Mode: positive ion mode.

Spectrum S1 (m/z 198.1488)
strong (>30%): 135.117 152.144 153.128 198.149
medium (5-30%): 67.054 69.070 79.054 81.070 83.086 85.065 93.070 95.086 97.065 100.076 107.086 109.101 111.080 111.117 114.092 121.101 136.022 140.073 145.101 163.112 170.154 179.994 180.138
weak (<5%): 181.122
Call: The ion is C11H20NO2+. Retention time: 15.3 min.
Peaks:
67.054 C5H7+
69.070 C5H9+
79.054 C6H7+
81.070 C6H9+
83.086 C6H11+
85.065 C5H9O+
93.070 C7H9+
95.086 C7H11+
97.065 C6H9O+
100.076 C5H10NO+ (loss of C6H10O)
107.086 C8H11+ (loss of C3H9NO2)
109.101 C8H13+ (loss of C3H7NO2)
111.080 C7H11O+ (loss of C4H9NO)
111.117 C8H15+ (loss of C3H5NO2)
114.092 C6H12NO+ (loss of C5H8O)
121.101 C9H13+ (loss of C2H7NO2)
135.117 C10H15+ (loss of CH5NO2)
145.101 C11H13+ (loss of 2 H2O + NH3)
152.144 C10H18N+ (loss of CH2O2)
153.128 C10H17O+ (loss of CH3NO)
163.112 C11H15O+ (loss of H2O + NH3)
170.154 C10H20NO+ (loss of CO)
180.138 C11H18NO+ (loss of H2O)
181.122 C11H17O2+ (loss of NH3)
198.149 precursor

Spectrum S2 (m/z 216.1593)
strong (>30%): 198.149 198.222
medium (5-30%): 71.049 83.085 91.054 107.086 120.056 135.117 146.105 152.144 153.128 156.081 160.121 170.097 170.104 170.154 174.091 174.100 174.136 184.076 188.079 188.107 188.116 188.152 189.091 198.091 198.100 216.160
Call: Likely formula C11H21NO3 ([M+H]+, ion C11H22NO3+). Retention time: 15.3 min.
Peaks:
71.049 C4H7O+
83.085 C6H11+
91.054 C7H7+
107.086 C8H11+
135.117 C10H15+ (loss of CH7NO3)
152.144 C10H18N+ (loss of CH2O2 + H2O)
153.128 C10H17O+ (loss of CH5NO2)
170.154 C10H20NO+ (loss of CH2O2)
198.149 C11H20NO2+ (loss of H2O)
216.160 precursor

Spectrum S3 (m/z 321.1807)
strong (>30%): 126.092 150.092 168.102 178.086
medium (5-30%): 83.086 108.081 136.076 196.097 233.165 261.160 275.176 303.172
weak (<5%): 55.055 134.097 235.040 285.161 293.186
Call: Likely formula C17H24N2O4 ([M+H]+, ion C17H25N2O4+). Retention time: 15.3 min.
Peaks:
83.086 C6H11+
108.081 C7H10N+
126.092 C7H12NO+
136.076 C8H10NO+
150.092 C9H12NO+
168.102 C9H14NO2+
178.086 C10H12NO2+
196.097 C10H14NO3+
233.165 C14H21N2O+ (loss of C3H4O3)
261.160 C15H21N2O2+ (loss of C2H4O2)
275.176 C16H23N2O2+ (loss of CH2O2)
293.186 C16H25N2O3+ (loss of CO)
303.172 C17H23N2O3+ (loss of H2O)

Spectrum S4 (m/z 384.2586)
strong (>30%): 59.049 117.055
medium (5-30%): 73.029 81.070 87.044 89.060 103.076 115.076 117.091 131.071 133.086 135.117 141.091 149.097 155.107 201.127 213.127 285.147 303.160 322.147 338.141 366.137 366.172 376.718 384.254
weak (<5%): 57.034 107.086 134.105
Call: Likely formula C17H34O8 ([M+NH4]+, ion C17H38NO8+). Retention time: 15.3 min.
Peaks:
57.034 C3H5O+
59.049 C3H7O+
73.029 C3H5O2+
81.070 C6H9+
87.044 C4H7O2+
89.060 C4H9O2+
103.076 C5H11O2+
107.086 C8H11+
115.076 C6H11O2+
117.055 C5H9O3+
117.091 C6H13O2+
131.071 C6H11O3+
133.086 C6H13O3+
135.117 C10H15+
141.091 C8H13O2+
149.097 C10H13O+
155.107 C9H15O2+
201.127 C14H17O+

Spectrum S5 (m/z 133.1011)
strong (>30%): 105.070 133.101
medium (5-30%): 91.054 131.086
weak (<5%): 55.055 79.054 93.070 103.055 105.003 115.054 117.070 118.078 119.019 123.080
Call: The ion is C10H13+. Retention time: 15.3 min.
Peaks:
79.054 C6H7+ (loss of C4H6)
91.054 C7H7+ (loss of C3H6)
105.070 C8H9+ (loss of C2H4)
133.101 precursor

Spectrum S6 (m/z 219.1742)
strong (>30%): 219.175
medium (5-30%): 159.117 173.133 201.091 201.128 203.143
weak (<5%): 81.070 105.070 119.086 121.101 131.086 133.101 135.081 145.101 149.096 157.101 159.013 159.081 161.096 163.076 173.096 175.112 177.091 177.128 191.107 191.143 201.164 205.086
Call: The ion is C15H23O+. Retention time: 15.3 min.
Peaks:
81.070 C6H9+
105.070 C8H9+
119.086 C9H11+
121.101 C9H13+ (loss of C6H10O)
131.086 C10H11+ (loss of C5H12O)
133.101 C10H13+ (loss of C5H10O)
135.081 C9H11O+ (loss of C6H12)
145.101 C11H13+ (loss of C4H10O)
149.096 C10H13O+ (loss of C5H10)
157.101 C12H13+ (loss of C3H10O)
159.117 C12H15+ (loss of C3H8O)
161.096 C11H13O+ (loss of C4H10)
173.133 C13H17+ (loss of C2H6O)
175.112 C12H15O+ (loss of C3H8)
177.128 C12H17O+ (loss of C3H6)
191.143 C13H19O+ (loss of C2H4)
201.164 C15H21+ (loss of H2O)
203.143 C14H19O+ (loss of CH4)
219.175 precursor

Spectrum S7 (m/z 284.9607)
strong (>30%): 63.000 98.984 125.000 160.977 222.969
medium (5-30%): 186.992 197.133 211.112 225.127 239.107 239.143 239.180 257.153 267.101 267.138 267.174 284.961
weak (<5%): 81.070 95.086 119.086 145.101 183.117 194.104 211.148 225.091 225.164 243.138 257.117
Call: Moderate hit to Tris(2-chloroethyl) phosphate, O=P(OCCCl)(OCCCl)OCCCl; C6H12Cl3O4P as [M+H]+. The formula is firmer than the structure. Class: Organic acids and derivatives / Organic phosphoric acids and derivatives. Retention time: 15.3 min.

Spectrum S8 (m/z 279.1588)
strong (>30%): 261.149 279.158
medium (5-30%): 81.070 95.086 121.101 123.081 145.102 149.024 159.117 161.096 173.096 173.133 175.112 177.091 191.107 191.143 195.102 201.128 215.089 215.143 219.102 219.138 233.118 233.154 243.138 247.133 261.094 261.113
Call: Likely formula C16H22O4 ([M+H]+, ion C16H23O4+). Retention time: 15.4 min.
Peaks:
81.070 C6H9+
95.086 C7H11+
121.101 C9H13+
123.081 C8H11O+
145.102 C11H13+
149.024 C8H5O3+
159.117 C12H15+
161.096 C11H13O+
173.096 C12H13O+
173.133 C13H17+
175.112 C12H15O+
177.091 C11H13O2+
191.107 C12H15O2+ (loss of C4H8O2)
191.143 C13H19O+ (loss of C3H4O3)
195.102 C11H15O3+ (loss of C5H8O)
201.128 C14H17O+ (loss of C2H6O3)
215.143 C15H19O+ (loss of CH2O2 + H2O)
219.102 C13H15O3+ (loss of C3H8O)
219.138 C14H19O2+ (loss of C2H4O2)
233.118 C14H17O3+ (loss of C2H6O)
233.154 C15H21O2+ (loss of CH2O2)
243.138 C16H19O2+ (loss of 2 H2O)
247.133 C15H19O3+ (loss of CH4O)
261.149 C16H21O3+ (loss of H2O)
279.158 precursor

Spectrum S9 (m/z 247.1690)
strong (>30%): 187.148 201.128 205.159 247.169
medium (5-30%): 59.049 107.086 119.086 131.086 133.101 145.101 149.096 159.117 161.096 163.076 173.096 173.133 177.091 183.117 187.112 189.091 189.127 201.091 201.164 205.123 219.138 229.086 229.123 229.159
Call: The ion is C16H23O2+. Retention time: 15.4 min.
Peaks:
59.049 C3H7O+
107.086 C8H11+
119.086 C9H11+
131.086 C10H11+
133.101 C10H13+
145.101 C11H13+
149.096 C10H13O+ (loss of C6H10O)
159.117 C12H15+ (loss of C4H8O2)
161.096 C11H13O+ (loss of C5H10O)
163.076 C10H11O2+ (loss of C6H12)
173.096 C12H13O+ (loss of C4H10O)
173.133 C13H17+ (loss of C3H6O2)
177.091 C11H13O2+ (loss of C5H10)
183.117 C14H15+ (loss of C2H8O2)
187.112 C13H15O+ (loss of C3H8O)
187.148 C14H19+ (loss of C2H4O2)
189.091 C12H13O2+ (loss of C4H10)
189.127 C13H17O+ (loss of C3H6O)
201.128 C14H17O+ (loss of C2H6O)
201.164 C15H21+ (loss of CH2O2)
205.123 C13H17O2+ (loss of C3H6)
205.159 C14H21O+ (loss of C2H2O)
219.138 C14H19O2+ (loss of C2H4)
229.159 C16H21O+ (loss of H2O)
247.169 precursor

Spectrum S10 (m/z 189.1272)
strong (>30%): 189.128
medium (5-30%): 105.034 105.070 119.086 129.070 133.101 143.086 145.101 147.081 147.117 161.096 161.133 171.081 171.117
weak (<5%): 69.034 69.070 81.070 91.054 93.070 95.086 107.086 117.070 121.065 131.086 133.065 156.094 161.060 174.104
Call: The ion is C13H17O+. Retention time: 15.4 min.
Peaks:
69.034 C4H5O+
69.070 C5H9+
81.070 C6H9+
91.054 C7H7+ (loss of C6H10O)
93.070 C7H9+ (loss of C6H8O)
95.086 C7H11+ (loss of C6H6O)
105.034 C7H5O+ (loss of C6H12)
105.070 C8H9+ (loss of C5H8O)
107.086 C8H11+ (loss of C5H6O)
117.070 C9H9+ (loss of C4H8O)
119.086 C9H11+ (loss of C4H6O)
121.065 C8H9O+ (loss of C5H8)
129.070 C10H9+ (loss of C3H8O)
131.086 C10H11+ (loss of C3H6O)
133.065 C9H9O+ (loss of C4H8)
133.101 C10H13+ (loss of C3H4O)
143.086 C11H11+ (loss of C2H6O)
145.101 C11H13+ (loss of C2H4O)
147.081 C10H11O+ (loss of C3H6)
147.117 C11H15+ (loss of C2H2O)
156.094 C12H12+•
161.096 C11H13O+ (loss of C2H4)
161.133 C12H17+ (loss of CO)
171.117 C13H15+ (loss of H2O)
189.128 precursor

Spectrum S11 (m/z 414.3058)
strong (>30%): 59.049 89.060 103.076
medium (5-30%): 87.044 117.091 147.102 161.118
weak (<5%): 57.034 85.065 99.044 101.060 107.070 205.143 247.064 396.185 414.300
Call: Likely formula C19H40O8 ([M+NH4]+, ion C19H44NO8+). Class: Organooxygen compounds. Retention time: 15.5 min.
Peaks:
59.049 C3H7O+
87.044 C4H7O2+
89.060 C4H9O2+
103.076 C5H11O2+
117.091 C6H13O2+
147.102 C7H15O3+
161.118 C8H17O3+
Structure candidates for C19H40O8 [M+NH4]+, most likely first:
CC(CO)OCC(C)OCC(C)OCC(C)OCC(C)OCCOCCO (in silico), p=0.08
CC(O)COC(C)COC(C)COC(C)COC(C)COCCOCCO (in silico), p=0.03
other, p=0.89

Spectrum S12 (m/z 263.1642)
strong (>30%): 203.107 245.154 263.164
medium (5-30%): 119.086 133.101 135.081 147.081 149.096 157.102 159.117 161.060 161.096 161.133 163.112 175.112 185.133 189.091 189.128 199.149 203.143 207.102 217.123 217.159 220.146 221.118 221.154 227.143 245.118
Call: The ion is C16H23O3+. Retention time: 15.5 min.
Peaks:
119.086 C9H11+
133.101 C10H13+
135.081 C9H11O+
147.081 C10H11O+
149.096 C10H13O+
157.102 C12H13+
159.117 C12H15+
161.060 C10H9O2+
161.096 C11H13O+
161.133 C12H17+
163.112 C11H15O+
175.112 C12H15O+ (loss of C4H8O2)
185.133 C14H17+ (loss of C2H6O3)
189.091 C12H13O2+ (loss of C4H10O)
189.128 C13H17O+ (loss of C3H6O2)
199.149 C15H19+ (loss of CH2O2 + H2O)
203.107 C13H15O2+ (loss of C3H8O)
203.143 C14H19O+ (loss of C2H4O2)
207.102 C12H15O3+ (loss of C4H8)
217.123 C14H17O2+ (loss of C2H6O)
217.159 C15H21O+ (loss of CH2O2)
220.146 C14H20O2+•
221.118 C13H17O3+ (loss of C3H6)
221.154 C14H21O2+ (loss of C2H2O)
227.143 C16H19O+ (loss of 2 H2O)
245.154 C16H21O2+ (loss of H2O)
263.164 precursor

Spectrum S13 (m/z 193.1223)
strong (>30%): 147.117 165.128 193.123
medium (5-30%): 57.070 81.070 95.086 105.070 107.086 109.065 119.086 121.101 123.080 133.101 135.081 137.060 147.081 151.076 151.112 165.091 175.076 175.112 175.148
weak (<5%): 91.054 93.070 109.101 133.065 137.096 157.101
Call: The ion is C12H17O2+. Retention time: 15.5 min.
Peaks:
57.070 C4H9+
81.070 C6H9+
91.054 C7H7+
93.070 C7H9+
95.086 C7H11+ (loss of C5H6O2)
105.070 C8H9+ (loss of C4H8O2)
107.086 C8H11+ (loss of C4H6O2)
109.065 C7H9O+ (loss of C5H8O)
109.101 C8H13+ (loss of C4H4O2)
119.086 C9H11+ (loss of C3H6O2)
121.101 C9H13+ (loss of C3H4O2)
123.080 C8H11O+ (loss of C4H6O)
133.065 C9H9O+ (loss of C3H8O)
133.101 C10H13+ (loss of C2H4O2)
135.081 C9H11O+ (loss of C3H6O)
137.060 C8H9O2+ (loss of C4H8)
137.096 C9H13O+ (loss of C3H4O)
147.081 C10H11O+ (loss of C2H6O)
147.117 C11H15+ (loss of CH2O2)
151.076 C9H11O2+ (loss of C3H6)
151.112 C10H15O+ (loss of C2H2O)
157.101 C12H13+ (loss of 2 H2O)
165.091 C10H13O2+ (loss of C2H4)
165.128 C11H17O+ (loss of CO)
175.112 C12H15O+ (loss of H2O)
193.123 precursor

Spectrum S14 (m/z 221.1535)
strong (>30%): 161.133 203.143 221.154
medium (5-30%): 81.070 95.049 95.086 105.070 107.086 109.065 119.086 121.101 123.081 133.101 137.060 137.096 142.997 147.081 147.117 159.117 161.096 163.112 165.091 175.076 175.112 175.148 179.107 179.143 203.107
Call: The ion is C14H21O2+. Retention time: 15.5 min.
Peaks:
81.070 C6H9+
95.049 C6H7O+
95.086 C7H11+
105.070 C8H9+
107.086 C8H11+
109.065 C7H9O+
119.086 C9H11+
121.101 C9H13+
123.081 C8H11O+ (loss of C6H10O)
133.101 C10H13+ (loss of C4H8O2)
137.060 C8H9O2+ (loss of C6H12)
137.096 C9H13O+ (loss of C5H8O)
147.081 C10H11O+ (loss of C4H10O)
147.117 C11H15+ (loss of C3H6O2)
159.117 C12H15+ (loss of C2H6O2)
161.096 C11H13O+ (loss of C3H8O)
161.133 C12H17+ (loss of C2H4O2)
163.112 C11H15O+ (loss of C3H6O)
165.091 C10H13O2+ (loss of C4H8)
175.112 C12H15O+ (loss of C2H6O)
175.148 C13H19+ (loss of CH2O2)
179.107 C11H15O2+ (loss of C3H6)
179.143 C12H19O+ (loss of C2H2O)
203.143 C14H19O+ (loss of H2O)
221.154 precursor

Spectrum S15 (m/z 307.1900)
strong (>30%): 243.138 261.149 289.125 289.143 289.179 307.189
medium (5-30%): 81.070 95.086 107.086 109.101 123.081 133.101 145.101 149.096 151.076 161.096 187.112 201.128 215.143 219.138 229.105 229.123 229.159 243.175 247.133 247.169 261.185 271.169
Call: The ion is C18H27O4+. Retention time: 15.6 min.
Peaks:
81.070 C6H9+
95.086 C7H11+
107.086 C8H11+
109.101 C8H13+
123.081 C8H11O+
133.101 C10H13+
145.101 C11H13+
149.096 C10H13O+
151.076 C9H11O2+
161.096 C11H13O+
187.112 C13H15O+
201.128 C14H17O+
215.143 C15H19O+ (loss of C3H8O3)
219.138 C14H19O2+ (loss of C4H8O2)
229.123 C15H17O2+ (loss of C3H10O2)
229.159 C16H21O+ (loss of C2H6O3)
243.138 C16H19O2+ (loss of C2H8O2)
243.175 C17H23O+ (loss of CH2O2 + H2O)
247.133 C15H19O3+ (loss of C3H8O)
247.169 C16H23O2+ (loss of C2H4O2)
261.149 C16H21O3+ (loss of C2H6O)
261.185 C17H25O2+ (loss of CH2O2)
271.169 C18H23O2+ (loss of 2 H2O)
289.179 C18H25O3+ (loss of H2O)
307.189 precursor

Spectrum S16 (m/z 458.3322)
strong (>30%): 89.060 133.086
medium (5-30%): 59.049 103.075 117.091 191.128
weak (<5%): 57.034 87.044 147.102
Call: Likely formula C21H44O9 ([M+NH4]+, ion C21H48NO9+). Class: Organooxygen compounds. Retention time: 15.6 min.
Peaks:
59.049 C3H7O+
87.044 C4H7O2+
89.060 C4H9O2+
103.075 C5H11O2+
117.091 C6H13O2+
133.086 C6H13O3+
191.128 C9H19O4+
Structure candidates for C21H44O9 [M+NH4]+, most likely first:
CC(CO)OCC(C)OCC(C)OCC(C)OCC(C)OCCOCCOCCO (in silico), p=0.09
CC(O)COC(C)COC(C)COC(C)COC(C)COCCOCCOCCO (in silico), p=0.04
other, p=0.87

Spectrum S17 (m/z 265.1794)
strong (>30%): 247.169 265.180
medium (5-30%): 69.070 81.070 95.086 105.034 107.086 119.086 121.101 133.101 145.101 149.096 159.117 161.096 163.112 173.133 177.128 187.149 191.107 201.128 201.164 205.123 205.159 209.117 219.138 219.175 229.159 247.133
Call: The ion is C16H25O3+. Retention time: 15.7 min.
Peaks:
69.070 C5H9+
81.070 C6H9+
95.086 C7H11+
105.034 C7H5O+
107.086 C8H11+
119.086 C9H11+
121.101 C9H13+
133.101 C10H13+
145.101 C11H13+
149.096 C10H13O+
159.117 C12H15+
161.096 C11H13O+
163.112 C11H15O+
173.133 C13H17+ (loss of C3H8O3)
177.128 C12H17O+ (loss of C4H8O2)
187.149 C14H19+ (loss of C2H6O3)
191.107 C12H15O2+ (loss of C4H10O)
201.128 C14H17O+ (loss of C2H8O2)
201.164 C15H21+ (loss of CH2O2 + H2O)
205.123 C13H17O2+ (loss of C3H8O)
205.159 C14H21O+ (loss of C2H4O2)
209.117 C12H17O3+ (loss of C4H8)
219.138 C14H19O2+ (loss of C2H6O)
219.175 C15H23O+ (loss of CH2O2)
229.159 C16H21O+ (loss of 2 H2O)
247.169 C16H23O2+ (loss of H2O)
265.180 precursor

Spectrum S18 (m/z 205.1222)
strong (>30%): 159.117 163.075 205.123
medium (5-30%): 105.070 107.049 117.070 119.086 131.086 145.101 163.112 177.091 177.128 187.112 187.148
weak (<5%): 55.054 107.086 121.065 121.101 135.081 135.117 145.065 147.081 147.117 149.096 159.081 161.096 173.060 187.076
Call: The ion is C13H17O2+. Retention time: 15.7 min.
Peaks:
105.070 C8H9+
107.049 C7H7O+ (loss of C6H10O)
117.070 C9H9+ (loss of C4H8O2)
119.086 C9H11+ (loss of C4H6O2)
121.101 C9H13+ (loss of C4H4O2)
131.086 C10H11+ (loss of C3H6O2)
135.081 C9H11O+ (loss of C4H6O)
145.101 C11H13+ (loss of C2H4O2)
147.117 C11H15+ (loss of C2H2O2)
159.081 C11H11O+ (loss of C2H6O)
159.117 C12H15+ (loss of CH2O2)
163.075 C10H11O2+ (loss of C3H6)
163.112 C11H15O+ (loss of C2H2O)
177.091 C11H13O2+ (loss of C2H4)
177.128 C12H17O+ (loss of CO)
187.112 C13H15O+ (loss of H2O)
205.123 precursor

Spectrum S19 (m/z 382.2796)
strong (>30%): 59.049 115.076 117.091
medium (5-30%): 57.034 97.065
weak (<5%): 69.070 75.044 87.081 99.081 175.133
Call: Likely formula C18H36O7 ([M+NH4]+, ion C18H40NO7+). Class: Organooxygen compounds. Retention time: 15.7 min.
Peaks:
57.034 C3H5O+
59.049 C3H7O+
97.065 C6H9O+
115.076 C6H11O2+
117.091 C6H13O2+
175.133 C9H19O3+

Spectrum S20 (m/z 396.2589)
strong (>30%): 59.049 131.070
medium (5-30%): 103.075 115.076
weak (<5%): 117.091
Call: Likely formula C18H34O8 ([M+NH4]+, ion C18H38NO8+). Retention time: 15.8 min.
Peaks:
59.049 C3H7O+
103.075 C5H11O2+
115.076 C6H11O2+
131.070 C6H11O3+

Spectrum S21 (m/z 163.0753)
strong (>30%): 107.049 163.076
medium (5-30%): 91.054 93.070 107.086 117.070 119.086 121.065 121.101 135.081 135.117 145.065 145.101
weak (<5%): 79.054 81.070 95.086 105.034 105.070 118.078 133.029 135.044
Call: The ion is C10H11O2+. Retention time: 15.8 min.
Peaks:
79.054 C6H7+ (loss of C4H4O2)
81.070 C6H9+ (loss of C4H2O2)
91.054 C7H7+ (loss of C3H4O2)
93.070 C7H9+ (loss of C3H2O2)
105.034 C7H5O+ (loss of C3H6O)
107.049 C7H7O+ (loss of C3H4O)
107.086 C8H11+ (loss of C2O2)
117.070 C9H9+ (loss of CH2O2)
119.086 C9H11+ (loss of CO2)
121.065 C8H9O+ (loss of C2H2O)
133.029 C8H5O2+ (loss of C2H6)
135.044 C8H7O2+ (loss of C2H4)
135.081 C9H11O+ (loss of CO)
145.065 C10H9O+ (loss of H2O)
163.076 precursor

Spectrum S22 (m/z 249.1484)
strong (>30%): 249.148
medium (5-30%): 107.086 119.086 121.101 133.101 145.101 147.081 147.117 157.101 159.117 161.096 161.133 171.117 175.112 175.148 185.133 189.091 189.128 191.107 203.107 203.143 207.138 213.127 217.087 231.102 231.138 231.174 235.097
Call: Likely formula C15H20O3 ([M+H]+, ion C15H21O3+). Class: Prenol lipids. Retention time: 15.8 min.
Peaks:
107.086 C8H11+
119.086 C9H11+
121.101 C9H13+
133.101 C10H13+
145.101 C11H13+
147.081 C10H11O+
147.117 C11H15+
157.101 C12H13+ (loss of C3H8O3)
159.117 C12H15+ (loss of C3H6O3)
161.096 C11H13O+ (loss of C4H8O2)
161.133 C12H17+ (loss of C3H4O3)
171.117 C13H15+ (loss of C2H6O3)
175.112 C12H15O+ (loss of C3H6O2)
175.148 C13H19+ (loss of C2H2O3)
185.133 C14H17+ (loss of CH2O2 + H2O)
189.091 C12H13O2+ (loss of C3H8O)
189.128 C13H17O+ (loss of C2H4O2)
191.107 C12H15O2+ (loss of C3H6O)
203.107 C13H15O2+ (loss of C2H6O)
203.143 C14H19O+ (loss of CH2O2)
207.138 C13H19O2+ (loss of C2H2O)
213.127 C15H17O+ (loss of 2 H2O)
231.138 C15H19O2+ (loss of H2O)
249.148 precursor

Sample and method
Instrument: Q Exactive HF
Study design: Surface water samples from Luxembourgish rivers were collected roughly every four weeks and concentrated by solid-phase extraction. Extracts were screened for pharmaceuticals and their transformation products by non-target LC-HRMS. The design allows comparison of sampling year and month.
Method: LC-HRMS Q Exactive HF, positive mode
Setting: river, Luxembourg monitoring
Material: river surface water
Extract: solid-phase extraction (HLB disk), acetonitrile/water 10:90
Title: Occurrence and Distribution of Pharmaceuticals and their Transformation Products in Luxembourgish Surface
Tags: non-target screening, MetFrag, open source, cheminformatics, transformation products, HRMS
